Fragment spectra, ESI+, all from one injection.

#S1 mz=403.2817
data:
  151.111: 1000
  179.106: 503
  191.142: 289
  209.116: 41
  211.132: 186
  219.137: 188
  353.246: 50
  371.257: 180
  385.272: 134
Ion formula C25H39O4+; adduct and structure open. It comes off at 1287 s.
Peak formulas, by exact mass: 151.111: C10H15O+ | 179.106: C11H15O2+ | 191.142: C13H19O+ | 209.116: C12H17O3+ | 211.132: C12H19O3+ | 219.137: C14H19O2+ | 353.246: C24H33O2+ | 371.257: C24H35O3+ | 385.272: C25H37O3+

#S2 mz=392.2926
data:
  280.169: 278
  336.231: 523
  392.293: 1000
Ion C27H38NO+, likely [M+H]+ of C27H37NO; structure open. It comes off at 1287 s.
Peak formulas, by exact mass: 280.169: C19H22NO+ | 336.231: C23H30NO+ | 392.293: C27H38NO+ precursor

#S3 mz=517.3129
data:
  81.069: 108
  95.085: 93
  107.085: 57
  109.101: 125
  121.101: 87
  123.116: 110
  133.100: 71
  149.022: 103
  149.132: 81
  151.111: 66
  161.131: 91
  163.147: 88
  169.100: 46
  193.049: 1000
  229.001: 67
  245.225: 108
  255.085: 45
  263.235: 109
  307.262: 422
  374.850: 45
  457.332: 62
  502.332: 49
Ion formula C30H45O7+; adduct and structure open. It comes off at 1293 s.
Peak formulas, by exact mass: 81.069: C6H9+ | 95.085: C7H11+ | 107.085: C8H11+ | 109.101: C8H13+ | 121.101: C9H13+ | 123.116: C9H15+ | 133.100: C10H13+ | 149.022: C8H5O3+ | 149.132: C11H17+ | 151.111: C10H15O+ | 161.131: C12H17+ | 163.147: C12H19+ | 169.100: C13H13+ | 193.049: C10H9O4+ | 245.225: C18H29+ | 255.085: C12H15O6+ | 307.262: C20H35O2+

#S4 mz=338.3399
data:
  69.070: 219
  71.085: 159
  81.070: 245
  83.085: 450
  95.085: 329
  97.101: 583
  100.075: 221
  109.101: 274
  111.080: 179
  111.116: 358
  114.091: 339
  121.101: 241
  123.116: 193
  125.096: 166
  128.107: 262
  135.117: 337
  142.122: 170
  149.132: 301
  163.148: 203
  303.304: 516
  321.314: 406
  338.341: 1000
Ion formula C22H44NO+; adduct and structure open. Class: Fatty Acyls. Possibly formed in the source. It comes off at 1305 s.
Peak formulas, by exact mass: 69.070: C5H9+ | 71.085: C5H11+ | 81.070: C6H9+ | 83.085: C6H11+ | 95.085: C7H11+ | 97.101: C7H13+ | 100.075: C5H10NO+ | 109.101: C8H13+ | 111.080: C7H11O+ | 111.116: C8H15+ | 114.091: C6H12NO+ | 121.101: C9H13+ | 123.116: C9H15+ | 125.096: C8H13O+ | 128.107: C7H14NO+ | 135.117: C10H15+ | 142.122: C8H16NO+ | 149.132: C11H17+ | 163.148: C12H19+ | 303.304: C22H39+ | 321.314: C22H41O+ | 338.341: C22H44NO+ precursor

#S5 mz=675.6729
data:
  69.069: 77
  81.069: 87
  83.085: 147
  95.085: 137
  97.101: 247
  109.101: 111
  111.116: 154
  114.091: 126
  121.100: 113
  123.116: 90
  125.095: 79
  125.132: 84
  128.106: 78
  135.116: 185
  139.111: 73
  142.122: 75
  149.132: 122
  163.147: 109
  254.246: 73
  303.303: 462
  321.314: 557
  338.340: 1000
Ion formula C44H87N2O2+; adduct and structure open. Class: Fatty Acyls. It comes off at 1307 s.
Peak formulas, by exact mass: 69.069: C5H9+ | 81.069: C6H9+ | 83.085: C6H11+ | 95.085: C7H11+ | 97.101: C7H13+ | 109.101: C8H13+ | 111.116: C8H15+ | 114.091: C6H12NO+ | 121.100: C9H13+ | 123.116: C9H15+ | 125.095: C8H13O+ | 125.132: C9H17+ | 128.106: C7H14NO+ | 135.116: C10H15+ | 139.111: C9H15O+ | 142.122: C8H16NO+ | 149.132: C11H17+ | 163.147: C12H19+ | 303.303: C22H39+ | 321.314: C22H41O+ | 338.340: C22H44NO+

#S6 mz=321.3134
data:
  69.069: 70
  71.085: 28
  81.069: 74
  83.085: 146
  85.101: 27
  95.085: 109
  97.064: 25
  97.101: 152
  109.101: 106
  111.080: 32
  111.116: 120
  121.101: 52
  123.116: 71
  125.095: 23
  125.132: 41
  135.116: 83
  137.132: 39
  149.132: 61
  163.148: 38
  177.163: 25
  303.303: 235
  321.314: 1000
Ion formula C22H41O+; adduct and structure open. Class: Fatty Acyls. Possibly formed in the source. It comes off at 1308 s.
Peak formulas, by exact mass: 69.069: C5H9+ | 71.085: C5H11+ | 81.069: C6H9+ | 83.085: C6H11+ | 85.101: C6H13+ | 95.085: C7H11+ | 97.064: C6H9O+ | 97.101: C7H13+ | 109.101: C8H13+ | 111.080: C7H11O+ | 111.116: C8H15+ | 121.101: C9H13+ | 123.116: C9H15+ | 125.095: C8H13O+ | 125.132: C9H17+ | 135.116: C10H15+ | 137.132: C10H17+ | 149.132: C11H17+ | 163.148: C12H19+ | 177.163: C13H21+ | 303.303: C22H39+ | 321.314: C22H41O+ precursor

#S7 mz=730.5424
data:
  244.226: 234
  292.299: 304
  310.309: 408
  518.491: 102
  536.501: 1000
Ion C40H76NO10+, likely [M+H]+ of C40H75NO10; structure open. Class: Sphingolipids. It comes off at 1311 s.
Ranked candidates for C40H75NO10 [M+H]+: CCCCCCC=CCCCCCCCCCC(O)C(COC1OC(C(=O)O)C(O)C(O)C1O)NC(=O)C(O)CCCCCCCCCCCC 45% | something else 55%
Peak formulas, by exact mass: 244.226: C14H30NO2+ | 292.299: C20H38N+ | 310.309: C20H40NO+ | 518.491: C34H64NO2+ | 536.501: C34H66NO3+

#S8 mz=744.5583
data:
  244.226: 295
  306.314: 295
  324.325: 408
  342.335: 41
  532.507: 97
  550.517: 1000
Ion C41H78NO10+, likely [M+H]+ of C41H77NO10; structure open. Class: Sphingolipids. It comes off at 1332 s.
Ranked candidates for C41H77NO10 [M+H]+: CCCCCCCCCCCCC(O)C(=O)NC(COC1OC(C(=O)O)C(O)C(O)C1O)C(O)CCCCCCCCCC1CC1CCCCCC 50% | something else 50%
Peak formulas, by exact mass: 244.226: C14H30NO2+ | 306.314: C21H40N+ | 324.325: C21H42NO+ | 342.335: C21H44NO2+ | 532.507: C35H66NO2+ | 550.517: C35H68NO3+

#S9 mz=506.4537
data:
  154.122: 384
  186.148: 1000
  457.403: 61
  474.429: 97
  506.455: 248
Ion formula C32H60NO3+; adduct and structure open. It comes off at 1346 s.
Peak formulas, by exact mass: 154.122: C9H16NO+ | 186.148: C10H20NO2+ | 457.403: C31H53O2+ | 474.429: C31H56NO2+ | 506.455: C32H60NO3+ precursor

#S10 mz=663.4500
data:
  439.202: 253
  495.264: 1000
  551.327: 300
Putatively Tris(2,4-di-tert-butylphenyl)phosphate (C42H63O4P, [M+H]+): CC(C)(C)c1ccc(OP(=O)(Oc2ccc(C(C)(C)C)cc2C(C)(C)C)Oc2ccc(C(C)(C)C)cc2C(C)(C)C)c(C(C)(C)C)c1 No standard was run, so an isomer is possible. Class: Organic acids and derivatives > Organic phosphoric acids and derivatives. It comes off at 1356 s.
Peak formulas, by exact mass: 439.202: C26H32O4P+ | 495.264: C30H40O4P+ | 551.327: C34H48O4P+

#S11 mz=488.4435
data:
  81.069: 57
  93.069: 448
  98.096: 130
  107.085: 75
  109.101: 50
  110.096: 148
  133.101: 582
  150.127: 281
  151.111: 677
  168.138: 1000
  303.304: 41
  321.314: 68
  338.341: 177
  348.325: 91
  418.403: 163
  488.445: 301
Ion formula C32H58NO2+; adduct and structure open. It comes off at 1360 s.
Peak formulas, by exact mass: 81.069: C6H9+ | 93.069: C7H9+ | 98.096: C6H12N+ | 107.085: C8H11+ | 109.101: C8H13+ | 110.096: C7H12N+ | 133.101: C10H13+ | 150.127: C10H16N+ | 151.111: C10H15O+ | 168.138: C10H18NO+ | 303.304: C22H39+ | 321.314: C22H41O+ | 338.341: C22H44NO+ | 348.325: C23H42NO+ | 418.403: C28H52NO+ | 488.445: C32H58NO2+ precursor

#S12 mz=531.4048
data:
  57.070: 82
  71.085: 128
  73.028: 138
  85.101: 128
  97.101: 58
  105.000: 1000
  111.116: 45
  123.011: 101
[M+H]+ of C30H58O5S; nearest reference CCCCCCCCCCCCOC(=O)CCSCCC(=O)OCCCCCCC(O)CCCCC, or a close isomer. The spectrum does not place double bonds or branches. (Carboxylic acids and derivatives). It comes off at 1365 s.
Peak formulas, by exact mass: 71.085: C5H11+ | 73.028: C3H5O2+ | 85.101: C6H13+ | 97.101: C7H13+ | 105.000: C3H5O2S+ | 111.116: C8H15+ | 123.011: C3H7O3S+

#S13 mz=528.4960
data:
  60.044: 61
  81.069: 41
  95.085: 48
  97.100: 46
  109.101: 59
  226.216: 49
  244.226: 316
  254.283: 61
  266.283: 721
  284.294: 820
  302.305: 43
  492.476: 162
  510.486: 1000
Ion C32H66NO4+, likely [M+H]+ of C32H65NO4; structure open. Class: Sphingolipids. It comes off at 1367 s.
Peak formulas, by exact mass: 60.044: C2H6NO+ | 81.069: C6H9+ | 95.085: C7H11+ | 97.100: C7H13+ | 109.101: C8H13+ | 226.216: C14H28NO+ | 244.226: C14H30NO2+ | 254.283: C17H36N+ | 266.283: C18H36N+ | 284.294: C18H38NO+ | 302.305: C18H40NO2+ | 492.476: C32H62NO2+ | 510.486: C32H64NO3+

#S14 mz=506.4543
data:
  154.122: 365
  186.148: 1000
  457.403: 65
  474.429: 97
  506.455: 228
Ion formula C32H60NO3+; adduct and structure open. It comes off at 1384 s.
Peak formulas, by exact mass: 154.122: C9H16NO+ | 186.148: C10H20NO2+ | 457.403: C31H53O2+ | 474.429: C31H56NO2+ | 506.455: C32H60NO3+ precursor

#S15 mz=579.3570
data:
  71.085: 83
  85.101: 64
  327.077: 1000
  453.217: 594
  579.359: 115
Ion C36H52O4P+, likely [M+H]+ of C36H51O4P; structure open. Class: Organic phosphoric acids and derivatives. It comes off at 1402 s.
Ranked candidates for C36H51O4P [M+H]+: bis(4-nonylphenyl) phenyl phosphate, CCCCCCCCCc1ccc(OP(=O)(Oc2ccccc2)Oc2ccc(CCCCCCCCC)cc2)cc1 5% | bis(2-nonylphenyl) phenyl phosphate, CCCCCCCCCc1ccccc1OP(=O)(Oc1ccccc1)Oc1ccccc1CCCCCCCCC 5% | something else 90%
Peak formulas, by exact mass: 71.085: C5H11+ | 85.101: C6H13+ | 327.077: C18H16O4P+ | 453.217: C27H34O4P+ | 579.359: C36H52O4P+ precursor

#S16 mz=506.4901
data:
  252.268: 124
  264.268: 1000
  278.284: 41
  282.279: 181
ceramide; Cer 18:1;O2/15:0; C33H65NO3; [M+H-H2O]+. Double-bond positions are not determined. It comes off at 1411 s.
Peak formulas, by exact mass: 252.268: C17H34N+ | 264.268: C18H34N+ | 278.284: C19H36N+ | 282.279: C18H36NO+

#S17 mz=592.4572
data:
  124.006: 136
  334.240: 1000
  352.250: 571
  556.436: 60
Ion C32H66NO6S+, likely [M+H]+ of C32H65NO6S; structure open. Class: Fatty Acyls. It comes off at 1423 s.
Ranked candidates for C32H65NO6S [M+H]+: CC(C)CCCCCCCCCCCC(O)C(CS(=O)(=O)O)NC(=O)C(O)CCCCCCCCCCC(C)C 23% | CCCCCCCCCCCCCCC(O)C(CS(=O)(=O)O)NC(=O)C(O)CCCCCCCCCCCCC 3% | something else 74%
Peak formulas, by exact mass: 124.006: C2H6NO3S+ | 334.240: C17H36NO3S+ | 352.250: C17H38NO4S+ | 556.436: C32H62NO4S+

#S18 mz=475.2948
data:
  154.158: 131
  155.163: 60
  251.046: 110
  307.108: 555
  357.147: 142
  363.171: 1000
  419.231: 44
Ion C28H44O4P+, likely [M+H]+ of C28H43O4P; structure open. Class: Organic phosphoric acids and derivatives. It comes off at 1447 s.
Ranked candidates for C28H43O4P [M+H]+: bis(2,4-ditert-butylphenyl) hydrogen phosphate, CC(C)(C)c1ccc(OP(=O)(O)Oc2ccc(C(C)(C)C)cc2C(C)(C)C)c(C(C)(C)C)c1 34% | something else 66%
Peak formulas, by exact mass: 251.046: C12H12O4P+ | 307.108: C16H20O4P+ | 363.171: C20H28O4P+

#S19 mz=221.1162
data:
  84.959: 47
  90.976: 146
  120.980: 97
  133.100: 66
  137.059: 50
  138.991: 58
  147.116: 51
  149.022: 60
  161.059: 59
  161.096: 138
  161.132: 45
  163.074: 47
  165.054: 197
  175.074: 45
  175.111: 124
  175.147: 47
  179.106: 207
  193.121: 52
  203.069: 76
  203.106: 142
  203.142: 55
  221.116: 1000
Ion formula C13H17O3+; adduct and structure open. It comes off at 1525 s.
Peak formulas, by exact mass: 133.100: C10H13+ | 137.059: C8H9O2+ | 147.116: C11H15+ | 149.022: C8H5O3+ | 161.059: C10H9O2+ | 161.096: C11H13O+ | 163.074: C10H11O2+ | 165.054: C9H9O3+ | 175.074: C11H11O2+ | 175.111: C12H15O+ | 179.106: C11H15O2+ | 193.121: C12H17O2+ | 203.106: C13H15O2+ | 221.116: C13H17O3+ precursor

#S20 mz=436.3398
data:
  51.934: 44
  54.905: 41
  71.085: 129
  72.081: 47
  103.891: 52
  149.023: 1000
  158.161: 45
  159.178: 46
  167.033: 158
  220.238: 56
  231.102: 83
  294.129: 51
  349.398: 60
Ion C26H46NO4+, likely [M+NH4]+ of C26H42O4; structure open. Class: Benzene and substituted derivatives. It comes off at 1539 s.
Ranked candidates for C26H42O4 [M+NH4]+: Dinonyl phthalate, CCCCCCCCCOC(=O)c1ccccc1C(=O)OCCCCCCCCC 11% | Octyl decyl phthalate, CCCCCCCCCCOC(=O)c1ccccc1C(=O)OCCCCCCCC 5% | 1-O-heptyl 2-O-undecyl benzene-1,2-dicarboxylate, CCCCCCCCCCCOC(=O)c1ccccc1C(=O)OCCCCCCC 4% | bis(2-ethylheptyl) benzene-1,2-dicarboxylate, CCCCCC(CC)COC(=O)c1ccccc1C(=O)OCC(CC)CCCCC 3% | something else 77%
Peak formulas, by exact mass: 71.085: C5H11+ | 149.023: C8H5O3+ | 167.033: C8H7O4+

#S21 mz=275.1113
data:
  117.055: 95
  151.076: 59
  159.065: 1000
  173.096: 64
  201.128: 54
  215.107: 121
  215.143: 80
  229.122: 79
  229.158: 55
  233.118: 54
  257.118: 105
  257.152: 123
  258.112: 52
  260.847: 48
Ion formula C12H19O7+; adduct and structure open. Possibly formed in the source. It comes off at 1547 s.
Peak formulas, by exact mass: 117.055: C5H9O3+ | 159.065: C7H11O4+

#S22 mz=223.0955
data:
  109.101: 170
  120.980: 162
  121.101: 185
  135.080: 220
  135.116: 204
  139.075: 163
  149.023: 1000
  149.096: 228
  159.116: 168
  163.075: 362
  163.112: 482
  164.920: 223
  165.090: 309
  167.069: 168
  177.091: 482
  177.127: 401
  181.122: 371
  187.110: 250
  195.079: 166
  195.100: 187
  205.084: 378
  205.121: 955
Ion C12H15O4+, likely [M+H]+ of C12H14O4; structure open. It comes off at 1558 s.
Ranked candidates for C12H14O4 [M+H]+: Diethyl phthalate, CCOC(=O)c1ccccc1C(=O)OCC 18% | Monobutyl phthalate, CCCCOC(=O)c1ccccc1C(=O)O 6% | something else 76%
Peak formulas, by exact mass: 109.101: C8H13+ | 121.101: C9H13+ | 135.080: C9H11O+ | 135.116: C10H15+ | 139.075: C8H11O2+ | 149.023: C8H5O3+ | 149.096: C10H13O+ | 163.075: C10H11O2+ | 165.090: C10H13O2+ | 167.069: C9H11O3+ | 177.091: C11H13O2+ | 195.100: C11H15O3+

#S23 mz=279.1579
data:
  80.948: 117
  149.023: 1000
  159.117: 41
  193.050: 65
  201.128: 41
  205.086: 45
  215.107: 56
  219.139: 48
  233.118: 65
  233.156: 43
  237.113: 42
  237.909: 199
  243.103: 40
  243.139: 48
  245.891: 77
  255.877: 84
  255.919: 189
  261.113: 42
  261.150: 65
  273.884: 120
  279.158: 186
Ion C16H23O4+, likely [M+H]+ of C16H22O4; structure open. Class: Benzene and substituted derivatives. It comes off at 1568 s.
Ranked candidates for C16H22O4 [M+H]+: Dibutyl phthalate, CCCCOC(=O)c1ccccc1C(=O)OCCCC 30% | Diisobutyl phthalate, CC(C)COC(=O)c1ccccc1C(=O)OCC(C)C 9% | MEHP, CCCCC(CC)COC(=O)c1ccccc1C(=O)O 3% | Octyl hydrogen phthalate, CCCCCCCCOC(=O)c1ccccc1C(=O)O 3% | something else 55%
Peak formulas, by exact mass: 149.023: C8H5O3+ | 193.050: C10H9O4+ | 279.158: C16H23O4+ precursor

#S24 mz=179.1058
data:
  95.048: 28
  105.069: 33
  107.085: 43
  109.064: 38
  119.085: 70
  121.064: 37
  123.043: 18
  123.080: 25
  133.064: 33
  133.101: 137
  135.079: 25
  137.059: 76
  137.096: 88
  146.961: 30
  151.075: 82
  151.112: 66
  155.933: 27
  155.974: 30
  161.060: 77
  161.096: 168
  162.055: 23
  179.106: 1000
Ion formula C11H15O2+; adduct and structure open. It comes off at 1575 s.
Peak formulas, by exact mass: 95.048: C6H7O+ | 105.069: C8H9+ | 107.085: C8H11+ | 109.064: C7H9O+ | 119.085: C9H11+ | 121.064: C8H9O+ | 123.043: C7H7O2+ | 123.080: C8H11O+ | 133.064: C9H9O+ | 133.101: C10H13+ | 135.079: C9H11O+ | 137.059: C8H9O2+ | 137.096: C9H13O+ | 151.075: C9H11O2+ | 151.112: C10H15O+ | 161.096: C11H13O+ | 179.106: C11H15O2+ precursor

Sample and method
Source given for the study: environmental samples
Mass spectrometer: LTQ Orbitrap Elite
Extract: solid phase extraction, PPL 200 mg
Material: bulk seawater dissolved organic matter
Title: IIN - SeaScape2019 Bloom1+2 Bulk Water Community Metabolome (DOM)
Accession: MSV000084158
